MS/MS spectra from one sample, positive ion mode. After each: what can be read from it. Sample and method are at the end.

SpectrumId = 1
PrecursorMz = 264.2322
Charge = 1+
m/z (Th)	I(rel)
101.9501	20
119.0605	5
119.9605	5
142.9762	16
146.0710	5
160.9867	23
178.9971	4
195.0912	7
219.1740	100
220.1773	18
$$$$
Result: Composition C17H30NO+; not identified further. Likely class: Benzene and substituted derivatives. Retention 35.3 min.
Peaks:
- 219.1740: C15H23O+

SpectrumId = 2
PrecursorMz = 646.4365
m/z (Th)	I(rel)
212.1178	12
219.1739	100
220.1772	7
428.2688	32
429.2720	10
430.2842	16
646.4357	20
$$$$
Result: Not annotated. Retention 35.3 min.

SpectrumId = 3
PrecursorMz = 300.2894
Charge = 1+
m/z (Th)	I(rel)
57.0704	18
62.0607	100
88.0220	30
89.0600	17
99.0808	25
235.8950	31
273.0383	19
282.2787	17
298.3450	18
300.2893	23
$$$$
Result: N-acylethanolamine; NAE 16:0; C18H37NO2; [M+H]+. Retention 34.8 min.
Peaks:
- 300.2893: precursor
- 282.2787: C18H36NO+
- 99.0808: C6H11O+
- 62.0607: C2H8NO+
- 57.0704: C4H9+

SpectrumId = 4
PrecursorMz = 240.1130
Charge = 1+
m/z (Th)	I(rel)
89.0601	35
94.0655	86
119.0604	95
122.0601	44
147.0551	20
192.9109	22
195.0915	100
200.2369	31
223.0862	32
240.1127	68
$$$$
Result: Likely formula C14H13N3O ([M+H]+, ion C14H14N3O+). Retention 35.4 min.
Peaks:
- 240.1127: precursor
- 223.0862: C14H11N2O+
- 195.0915: C13H11N2+
- 147.0551: C8H7N2O+
- 122.0601: C7H8NO+
- 119.0604: C7H7N2+
- 94.0655: C6H8N+

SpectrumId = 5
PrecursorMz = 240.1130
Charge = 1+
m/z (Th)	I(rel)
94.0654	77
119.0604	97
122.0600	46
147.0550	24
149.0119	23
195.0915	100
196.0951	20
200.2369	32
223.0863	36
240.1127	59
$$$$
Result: Likely formula C14H13N3O ([M+H]+, ion C14H14N3O+). Retention 34.5 min.
Peaks:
- 240.1127: precursor
- 223.0863: C14H11N2O+
- 195.0915: C13H11N2+
- 147.0550: C8H7N2O+
- 122.0600: C7H8NO+
- 119.0604: C7H7N2+
- 94.0654: C6H8N+

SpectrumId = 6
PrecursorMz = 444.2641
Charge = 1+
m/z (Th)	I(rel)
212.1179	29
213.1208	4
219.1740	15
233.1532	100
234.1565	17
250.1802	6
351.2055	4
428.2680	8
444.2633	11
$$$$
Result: Unassigned. Retention 35.4 min.

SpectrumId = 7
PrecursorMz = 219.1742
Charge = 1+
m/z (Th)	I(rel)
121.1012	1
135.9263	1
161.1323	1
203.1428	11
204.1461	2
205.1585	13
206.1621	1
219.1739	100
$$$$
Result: Composition C15H23O+; not identified further. Retention 34.8 min.
Peaks:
- 219.1739: precursor
- 205.1585: C14H21O+
- 203.1428: C14H19O+
- 161.1323: C12H17+

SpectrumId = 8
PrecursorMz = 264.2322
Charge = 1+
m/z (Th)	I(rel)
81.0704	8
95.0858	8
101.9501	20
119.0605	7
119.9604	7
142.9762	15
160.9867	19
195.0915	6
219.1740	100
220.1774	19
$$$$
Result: Composition C17H30NO+; not identified further. Likely class: Benzene and substituted derivatives. Retention 34.8 min.
Peaks:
- 219.1740: C15H23O+
- 95.0858: C7H11+
- 81.0704: C6H9+

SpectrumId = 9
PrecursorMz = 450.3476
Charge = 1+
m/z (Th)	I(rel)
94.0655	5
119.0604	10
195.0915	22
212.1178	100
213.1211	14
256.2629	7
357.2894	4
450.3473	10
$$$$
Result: Likely formula C29H43N3O ([M+H]+, ion C29H44N3O+). Retention 35.1 min.
Chance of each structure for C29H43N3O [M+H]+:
- CCCCCCCCCCCCCCCC(=O)NC(=Nc1ccccc1)Nc1ccccc1 (in silico) 0.22
- something else 0.78
Peaks:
- 450.3473: precursor
- 357.2894: C23H37N2O+
- 256.2629: C16H34NO+
- 212.1178: C13H14N3+
- 195.0915: C13H11N2+
- 119.0604: C7H7N2+
- 94.0655: C6H8N+

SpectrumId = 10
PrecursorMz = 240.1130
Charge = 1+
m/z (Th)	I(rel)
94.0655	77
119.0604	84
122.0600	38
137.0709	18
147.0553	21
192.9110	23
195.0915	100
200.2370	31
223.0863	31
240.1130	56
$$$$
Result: Composition C14H14N3O+; not identified further. Retention 35.1 min.
Peaks:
- 240.1130: precursor
- 223.0863: C14H11N2O+
- 195.0915: C13H11N2+
- 147.0553: C8H7N2O+
- 137.0709: C7H9N2O+
- 122.0600: C7H8NO+
- 119.0604: C7H7N2+
- 94.0655: C6H8N+

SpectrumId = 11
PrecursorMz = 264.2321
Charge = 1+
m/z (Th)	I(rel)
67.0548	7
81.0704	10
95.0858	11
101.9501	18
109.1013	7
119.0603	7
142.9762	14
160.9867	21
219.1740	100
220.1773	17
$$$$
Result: Composition C17H30NO+; not identified further. Likely class: Benzene and substituted derivatives. Retention 34.6 min.
Peaks:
- 219.1740: C15H23O+
- 109.1013: C8H13+
- 95.0858: C7H11+
- 81.0704: C6H9+
- 67.0548: C5H7+

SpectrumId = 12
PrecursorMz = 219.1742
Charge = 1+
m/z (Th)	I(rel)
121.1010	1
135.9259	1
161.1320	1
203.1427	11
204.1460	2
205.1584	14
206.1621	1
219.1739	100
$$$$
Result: Composition C15H23O+; not identified further. Retention 34.6 min.
Peaks:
- 219.1739: precursor
- 205.1584: C14H21O+
- 203.1427: C14H19O+
- 121.1010: C9H13+

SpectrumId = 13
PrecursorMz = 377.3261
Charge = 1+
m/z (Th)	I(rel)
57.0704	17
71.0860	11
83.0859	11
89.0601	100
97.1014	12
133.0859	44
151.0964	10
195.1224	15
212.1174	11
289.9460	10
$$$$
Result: Likely formula C21H44O5 ([M+H]+, ion C21H45O5+). Likely class: Organooxygen compounds. Retention 35.5 min.
Chance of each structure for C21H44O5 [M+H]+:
- 2-[2-[2-(2-tridecoxyethoxy)ethoxy]ethoxy]ethanol, CCCCCCCCCCCCCOCCOCCOCCOCCO 0.53
- something else 0.47
Peaks:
- 195.1224: C8H19O5+
- 151.0964: C6H15O4+
- 97.1014: C7H13+
- 83.0859: C6H11+
- 71.0860: C5H11+
- 57.0704: C4H9+

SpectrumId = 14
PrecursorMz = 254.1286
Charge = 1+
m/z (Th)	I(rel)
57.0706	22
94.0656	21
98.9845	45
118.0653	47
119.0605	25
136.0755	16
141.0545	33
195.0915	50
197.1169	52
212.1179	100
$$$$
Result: Likely formula C15H15N3O ([M+H]+, ion C15H16N3O+). Likely class: Benzene and substituted derivatives. Retention 35.1 min.
Chance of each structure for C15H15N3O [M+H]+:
- N-(N,N'-diphenylcarbamimidoyl)acetamide, CC(=O)NC(=Nc1ccccc1)Nc1ccccc1 0.13
- CC(=O)N(C(N)=Nc1ccccc1)c1ccccc1 (in silico) 0.04
- something else 0.83
Peaks:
- 212.1179: C13H14N3+
- 195.0915: C13H11N2+
- 136.0755: C8H10NO+
- 119.0605: C7H7N2+
- 118.0653: C8H8N+
- 94.0656: C6H8N+
- 57.0706: C4H9+

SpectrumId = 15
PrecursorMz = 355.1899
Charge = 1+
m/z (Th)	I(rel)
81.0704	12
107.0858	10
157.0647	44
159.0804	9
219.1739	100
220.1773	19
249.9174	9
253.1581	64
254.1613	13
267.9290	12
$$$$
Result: Likely formula C22H26O4 ([M+H]+, ion C22H27O4+). Likely class: Steroids and steroid derivatives. Retention 35.0 min.
Chance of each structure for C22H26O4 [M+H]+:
- CC(=O)Oc1ccc2c(c1)C=CC1C2CCC2(C)C(OC(C)=O)CCC12 (in silico) 0.13
- something else 0.87
Peaks:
- 253.1581: C18H21O+
- 219.1739: C15H23O+
- 159.0804: C11H11O+
- 157.0647: C11H9O+
- 107.0858: C8H11+
- 81.0704: C6H9+

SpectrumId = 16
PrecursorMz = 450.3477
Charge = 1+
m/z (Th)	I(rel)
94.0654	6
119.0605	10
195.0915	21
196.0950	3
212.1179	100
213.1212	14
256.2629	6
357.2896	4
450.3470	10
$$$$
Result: Likely formula C29H43N3O ([M+H]+, ion C29H44N3O+). Retention 35.3 min.
Chance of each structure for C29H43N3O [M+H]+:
- CCCCCCCCCCCCCCCC(=O)NC(=Nc1ccccc1)Nc1ccccc1 (in silico) 0.22
- something else 0.78
Peaks:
- 450.3470: precursor
- 357.2896: C23H37N2O+
- 256.2629: C16H34NO+
- 212.1179: C13H14N3+
- 195.0915: C13H11N2+
- 119.0605: C7H7N2+
- 94.0654: C6H8N+

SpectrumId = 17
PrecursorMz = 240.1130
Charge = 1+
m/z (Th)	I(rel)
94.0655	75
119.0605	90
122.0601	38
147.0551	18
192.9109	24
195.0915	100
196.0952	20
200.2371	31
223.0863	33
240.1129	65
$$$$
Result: Likely formula C14H13N3O ([M+H]+, ion C14H14N3O+). Retention 35.2 min.
Peaks:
- 240.1129: precursor
- 223.0863: C14H11N2O+
- 195.0915: C13H11N2+
- 147.0551: C8H7N2O+
- 122.0601: C7H8NO+
- 119.0605: C7H7N2+
- 94.0655: C6H8N+

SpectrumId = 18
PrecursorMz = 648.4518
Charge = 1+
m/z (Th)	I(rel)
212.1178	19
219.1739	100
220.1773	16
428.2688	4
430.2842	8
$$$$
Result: No annotation. Retention 35.4 min.

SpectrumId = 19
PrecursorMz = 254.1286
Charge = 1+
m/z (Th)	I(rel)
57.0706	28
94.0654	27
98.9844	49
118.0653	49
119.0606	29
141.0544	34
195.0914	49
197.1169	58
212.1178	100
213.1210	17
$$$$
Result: Likely formula C15H15N3O ([M+H]+, ion C15H16N3O+). Likely class: Benzene and substituted derivatives. Retention 35.3 min.
Chance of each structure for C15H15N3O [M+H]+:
- N-(N,N'-diphenylcarbamimidoyl)acetamide, CC(=O)NC(=Nc1ccccc1)Nc1ccccc1 0.13
- CC(=O)N(C(N)=Nc1ccccc1)c1ccccc1 (in silico) 0.04
- something else 0.83
Peaks:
- 212.1178: C13H14N3+
- 195.0914: C13H11N2+
- 119.0606: C7H7N2+
- 118.0653: C8H8N+
- 94.0654: C6H8N+
- 57.0706: C4H9+

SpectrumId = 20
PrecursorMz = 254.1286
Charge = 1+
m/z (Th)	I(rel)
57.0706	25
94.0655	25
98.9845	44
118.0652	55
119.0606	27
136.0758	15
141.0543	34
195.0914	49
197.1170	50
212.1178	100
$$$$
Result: Likely formula C15H15N3O ([M+H]+, ion C15H16N3O+). Likely class: Benzene and substituted derivatives. Retention 34.7 min.
Chance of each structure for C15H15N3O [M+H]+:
- N-(N,N'-diphenylcarbamimidoyl)acetamide, CC(=O)NC(=Nc1ccccc1)Nc1ccccc1 0.13
- CC(=O)N(C(N)=Nc1ccccc1)c1ccccc1 (in silico) 0.04
- something else 0.83
Peaks:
- 212.1178: C13H14N3+
- 195.0914: C13H11N2+
- 136.0758: C8H10NO+
- 119.0606: C7H7N2+
- 118.0652: C8H8N+
- 94.0655: C6H8N+
- 57.0706: C4H9+

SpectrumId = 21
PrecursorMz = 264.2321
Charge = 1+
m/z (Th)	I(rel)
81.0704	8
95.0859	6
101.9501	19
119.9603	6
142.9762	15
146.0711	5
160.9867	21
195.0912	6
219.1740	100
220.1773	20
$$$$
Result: Composition C17H30NO+; not identified further. Likely class: Benzene and substituted derivatives. Retention 35.0 min.
Peaks:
- 219.1740: C15H23O+
- 95.0859: C7H11+
- 81.0704: C6H9+

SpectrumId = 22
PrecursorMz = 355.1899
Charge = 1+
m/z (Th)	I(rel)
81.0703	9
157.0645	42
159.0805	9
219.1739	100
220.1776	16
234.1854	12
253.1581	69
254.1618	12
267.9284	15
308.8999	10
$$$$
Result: Likely formula C22H26O4 ([M+H]+, ion C22H27O4+). Likely class: Steroids and steroid derivatives. Retention 35.4 min.
Chance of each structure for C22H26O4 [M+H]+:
- CC(=O)Oc1ccc2c(c1)C=CC1C2CCC2(C)C(OC(C)=O)CCC12 (in silico) 0.13
- something else 0.87
Peaks:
- 253.1581: C18H21O+
- 219.1739: C15H23O+
- 159.0805: C11H11O+
- 157.0645: C11H9O+
- 81.0703: C6H9+

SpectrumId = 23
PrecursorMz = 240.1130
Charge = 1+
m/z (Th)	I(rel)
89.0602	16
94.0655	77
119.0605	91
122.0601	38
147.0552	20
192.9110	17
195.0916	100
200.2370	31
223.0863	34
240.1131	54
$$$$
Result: Likely formula C14H13N3O ([M+H]+, ion C14H14N3O+). Retention 34.9 min.
Peaks:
- 240.1131: precursor
- 223.0863: C14H11N2O+
- 195.0916: C13H11N2+
- 147.0552: C8H7N2O+
- 122.0601: C7H8NO+
- 119.0605: C7H7N2+
- 94.0655: C6H8N+

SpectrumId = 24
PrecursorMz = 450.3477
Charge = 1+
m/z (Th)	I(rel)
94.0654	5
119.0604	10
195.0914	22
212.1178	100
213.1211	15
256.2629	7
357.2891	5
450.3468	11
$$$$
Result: Likely formula C29H43N3O ([M+H]+, ion C29H44N3O+). Retention 34.9 min.
Chance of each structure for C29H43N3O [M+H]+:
- CCCCCCCCCCCCCCCC(=O)NC(=Nc1ccccc1)Nc1ccccc1 (in silico) 0.22
- something else 0.78
Peaks:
- 450.3468: precursor
- 256.2629: C16H34NO+
- 212.1178: C13H14N3+
- 195.0914: C13H11N2+
- 119.0604: C7H7N2+
- 94.0654: C6H8N+

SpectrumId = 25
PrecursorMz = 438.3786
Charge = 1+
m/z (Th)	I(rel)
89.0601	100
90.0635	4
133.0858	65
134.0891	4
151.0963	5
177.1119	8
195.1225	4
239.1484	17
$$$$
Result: Likely formula C23H48O6 ([M+NH4]+, ion C23H52NO6+). Likely class: Organooxygen compounds. Retention 35.5 min.
Chance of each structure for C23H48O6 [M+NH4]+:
- 2-[2-[2-[2-(2-tridecoxyethoxy)ethoxy]ethoxy]ethoxy]ethanol, CCCCCCCCCCCCCOCCOCCOCCOCCOCCO 0.13
- CCCCCCCCCCCC(C)OCCOCCOCCOCCOCCO (in silico) 0.08
- CCCCCCCC(CCCCC)OCCOCCOCCOCCOCCO 0.03
- something else 0.76
Peaks:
- 239.1484: C10H23O6+
- 195.1225: C8H19O5+
- 151.0963: C6H15O4+

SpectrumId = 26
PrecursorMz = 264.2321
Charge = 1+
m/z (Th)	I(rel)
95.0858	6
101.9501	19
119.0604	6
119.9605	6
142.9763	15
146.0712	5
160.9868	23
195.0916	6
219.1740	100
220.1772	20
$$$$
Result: Composition C17H30NO+; not identified further. Likely class: Benzene and substituted derivatives. Retention 35.1 min.
Peaks:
- 219.1740: C15H23O+
- 95.0858: C7H11+

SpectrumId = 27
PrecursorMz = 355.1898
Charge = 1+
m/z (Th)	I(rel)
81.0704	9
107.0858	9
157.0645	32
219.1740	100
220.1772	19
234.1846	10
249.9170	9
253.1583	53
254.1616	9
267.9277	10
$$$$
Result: Likely formula C22H26O4 ([M+H]+, ion C22H27O4+). Likely class: Steroids and steroid derivatives. Retention 34.8 min.
Chance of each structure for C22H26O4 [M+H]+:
- CC(=O)Oc1ccc2c(c1)C=CC1C2CCC2(C)C(OC(C)=O)CCC12 (in silico) 0.13
- something else 0.87
Peaks:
- 253.1583: C18H21O+
- 219.1740: C15H23O+
- 157.0645: C11H9O+
- 107.0858: C8H11+
- 81.0704: C6H9+

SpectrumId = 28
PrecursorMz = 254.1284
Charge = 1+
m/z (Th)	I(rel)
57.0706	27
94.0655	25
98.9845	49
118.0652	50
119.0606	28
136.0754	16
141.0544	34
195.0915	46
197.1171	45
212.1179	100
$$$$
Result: Likely formula C15H15N3O ([M+H]+, ion C15H16N3O+). Likely class: Benzene and substituted derivatives. Retention 34.5 min.
Chance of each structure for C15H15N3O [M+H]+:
- N-(N,N'-diphenylcarbamimidoyl)acetamide, CC(=O)NC(=Nc1ccccc1)Nc1ccccc1 0.12
- CC(=O)N(C(N)=Nc1ccccc1)c1ccccc1 (in silico) 0.04
- something else 0.84
Peaks:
- 212.1179: C13H14N3+
- 195.0915: C13H11N2+
- 136.0754: C8H10NO+
- 119.0606: C7H7N2+
- 118.0652: C8H8N+
- 94.0655: C6H8N+
- 57.0706: C4H9+

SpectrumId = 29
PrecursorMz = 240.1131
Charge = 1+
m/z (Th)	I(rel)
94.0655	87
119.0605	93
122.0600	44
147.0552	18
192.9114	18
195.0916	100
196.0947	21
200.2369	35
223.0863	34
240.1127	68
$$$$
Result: Likely formula C14H13N3O ([M+H]+, ion C14H14N3O+). Retention 34.7 min.
Peaks:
- 240.1127: precursor
- 223.0863: C14H11N2O+
- 195.0916: C13H11N2+
- 147.0552: C8H7N2O+
- 122.0600: C7H8NO+
- 119.0605: C7H7N2+
- 94.0655: C6H8N+

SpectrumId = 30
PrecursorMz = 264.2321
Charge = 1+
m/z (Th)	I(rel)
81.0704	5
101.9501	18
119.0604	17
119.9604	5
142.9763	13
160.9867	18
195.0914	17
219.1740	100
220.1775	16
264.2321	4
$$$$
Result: Composition C17H30NO+; not identified further. Likely class: Benzene and substituted derivatives. Retention 35.5 min.
Peaks:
- 264.2321: precursor
- 219.1740: C15H23O+
- 81.0704: C6H9+

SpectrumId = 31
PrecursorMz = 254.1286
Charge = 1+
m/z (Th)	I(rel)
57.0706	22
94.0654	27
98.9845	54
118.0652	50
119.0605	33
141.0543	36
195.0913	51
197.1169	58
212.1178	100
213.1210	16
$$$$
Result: Likely formula C15H15N3O ([M+H]+, ion C15H16N3O+). Likely class: Benzene and substituted derivatives. Retention 34.9 min.
Chance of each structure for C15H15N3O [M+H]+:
- N-(N,N'-diphenylcarbamimidoyl)acetamide, CC(=O)NC(=Nc1ccccc1)Nc1ccccc1 0.13
- CC(=O)N(C(N)=Nc1ccccc1)c1ccccc1 (in silico) 0.04
- something else 0.83
Peaks:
- 212.1178: C13H14N3+
- 195.0913: C13H11N2+
- 119.0605: C7H7N2+
- 118.0652: C8H8N+
- 94.0654: C6H8N+
- 57.0706: C4H9+

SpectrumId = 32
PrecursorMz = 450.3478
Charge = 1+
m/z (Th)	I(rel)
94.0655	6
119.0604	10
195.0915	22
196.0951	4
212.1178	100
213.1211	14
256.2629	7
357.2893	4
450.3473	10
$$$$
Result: Likely formula C29H43N3O ([M+H]+, ion C29H44N3O+). Retention 34.7 min.
Chance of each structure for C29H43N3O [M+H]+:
- CCCCCCCCCCCCCCCC(=O)NC(=Nc1ccccc1)Nc1ccccc1 (in silico) 0.22
- something else 0.78
Peaks:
- 450.3473: precursor
- 256.2629: C16H34NO+
- 212.1178: C13H14N3+
- 195.0915: C13H11N2+
- 119.0604: C7H7N2+
- 94.0655: C6H8N+

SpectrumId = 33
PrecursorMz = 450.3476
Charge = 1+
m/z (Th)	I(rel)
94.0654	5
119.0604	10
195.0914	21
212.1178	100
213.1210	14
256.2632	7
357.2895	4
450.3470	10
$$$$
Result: Likely formula C29H43N3O ([M+H]+, ion C29H44N3O+). Retention 35.4 min.
Chance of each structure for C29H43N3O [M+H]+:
- CCCCCCCCCCCCCCCC(=O)NC(=Nc1ccccc1)Nc1ccccc1 (in silico) 0.22
- something else 0.78
Peaks:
- 450.3470: precursor
- 357.2895: C23H37N2O+
- 256.2632: C16H34NO+
- 212.1178: C13H14N3+
- 195.0914: C13H11N2+
- 119.0604: C7H7N2+
- 94.0654: C6H8N+

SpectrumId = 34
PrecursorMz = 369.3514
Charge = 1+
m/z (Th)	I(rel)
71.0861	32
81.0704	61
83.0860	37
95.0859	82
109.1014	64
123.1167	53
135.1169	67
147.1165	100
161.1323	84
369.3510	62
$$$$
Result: Composition C27H45+; not identified further. Likely class: Steroids and steroid derivatives. Retention 35.4 min.
Chance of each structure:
- Cholestan-3-One, CC(C)CCCC(C)C1CCC2C3CCC4CC(=O)CCC4(C)C3CCC12C as [M+H-H2O]+ 0.18
- 5-beta-cholestan-3-beta,6-beta-diol, CC(C)CCCC(C)C1CCC2C3CC(O)C4CC(O)CCC4(C)C3CCC12C as [M+H-2H2O]+ 0.07
- 5beta-cholestane-3alpha,7alpha-diol, CC(C)CCCC(C)C1CCC2C3C(O)CC4CC(O)CCC4(C)C3CCC12C as [M+H-2H2O]+ 0.06
- 5alpha-Hydroxycholesterol, CC(C)CCCC(C)C1CCC2C3CCC4(O)CC(O)CCC4(C)C3CCC12C as [M+H-2H2O]+ 0.06
- CC(C)CCCC(C)C1CCC2C3CCC4CC(O)CC(O)C4(C)C3CCC12C as [M+H-2H2O]+ 0.05
- something else 0.58
Peaks:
- 369.3510: precursor
- 161.1323: C12H17+
- 147.1165: C11H15+
- 135.1169: C10H15+
- 123.1167: C9H15+
- 109.1014: C8H13+
- 95.0859: C7H11+
- 83.0860: C6H11+
- 81.0704: C6H9+
- 71.0861: C5H11+

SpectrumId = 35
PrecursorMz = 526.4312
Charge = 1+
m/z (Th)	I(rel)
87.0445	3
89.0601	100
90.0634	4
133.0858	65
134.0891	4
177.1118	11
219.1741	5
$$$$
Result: Likely formula C27H56O8 ([M+NH4]+, ion C27H60NO8+). Likely class: Organooxygen compounds. Retention 35.5 min.
Chance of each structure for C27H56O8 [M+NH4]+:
- CCCCCCCCCCCCCOCCOCCOCCOCCOCCOCCOCCO 0.19
- CCCCCCCCCCCC(C)OCCOCCOCCOCCOCCOCCOCCO (in silico) 0.10
- something else 0.71
Peaks:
- 219.1741: C15H23O+

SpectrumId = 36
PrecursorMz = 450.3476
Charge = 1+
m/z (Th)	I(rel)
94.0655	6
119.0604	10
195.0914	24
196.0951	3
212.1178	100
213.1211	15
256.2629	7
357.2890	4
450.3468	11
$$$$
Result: Likely formula C29H43N3O ([M+H]+, ion C29H44N3O+). Retention 34.5 min.
Chance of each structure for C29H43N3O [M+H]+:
- CCCCCCCCCCCCCCCC(=O)NC(=Nc1ccccc1)Nc1ccccc1 (in silico) 0.22
- something else 0.78
Peaks:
- 450.3468: precursor
- 256.2629: C16H34NO+
- 212.1178: C13H14N3+
- 195.0914: C13H11N2+
- 119.0604: C7H7N2+
- 94.0655: C6H8N+

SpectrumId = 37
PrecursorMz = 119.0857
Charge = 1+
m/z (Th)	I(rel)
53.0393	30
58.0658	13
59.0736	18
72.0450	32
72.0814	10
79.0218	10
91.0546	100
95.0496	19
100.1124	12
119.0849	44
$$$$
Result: Composition C9H11+; not identified further. Possibly formed in the source. Retention 35.0 min.
Peaks:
- 119.0849: precursor
- 91.0546: C7H7+
- 53.0393: C4H5+

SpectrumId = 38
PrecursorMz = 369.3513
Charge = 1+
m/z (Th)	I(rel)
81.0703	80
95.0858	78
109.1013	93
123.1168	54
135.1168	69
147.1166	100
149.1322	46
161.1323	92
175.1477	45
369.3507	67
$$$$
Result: Composition C27H45+; not identified further. Likely class: Steroids and steroid derivatives. Retention 34.5 min.
Chance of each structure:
- Cholestan-3-One, CC(C)CCCC(C)C1CCC2C3CCC4CC(=O)CCC4(C)C3CCC12C as [M+H-H2O]+ 0.18
- 5-beta-cholestan-3-beta,6-beta-diol, CC(C)CCCC(C)C1CCC2C3CC(O)C4CC(O)CCC4(C)C3CCC12C as [M+H-2H2O]+ 0.07
- 5beta-cholestane-3alpha,7alpha-diol, CC(C)CCCC(C)C1CCC2C3C(O)CC4CC(O)CCC4(C)C3CCC12C as [M+H-2H2O]+ 0.06
- 5alpha-Hydroxycholesterol, CC(C)CCCC(C)C1CCC2C3CCC4(O)CC(O)CCC4(C)C3CCC12C as [M+H-2H2O]+ 0.06
- CC(C)CCCC(C)C1CCC2C3CCC4CC(O)CC(O)C4(C)C3CCC12C as [M+H-2H2O]+ 0.05
- something else 0.58
Peaks:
- 369.3507: precursor
- 175.1477: C13H19+
- 161.1323: C12H17+
- 149.1322: C11H17+
- 147.1166: C11H15+
- 135.1168: C10H15+
- 123.1168: C9H15+
- 109.1013: C8H13+
- 95.0858: C7H11+
- 81.0703: C6H9+

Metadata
Source: Nelumbo nucifera
Acquired on: Q Exactive
Study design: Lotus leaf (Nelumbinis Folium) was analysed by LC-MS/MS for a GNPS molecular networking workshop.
Material: leaf
Method: Q Exactive
Dataset: Workshop molecular network
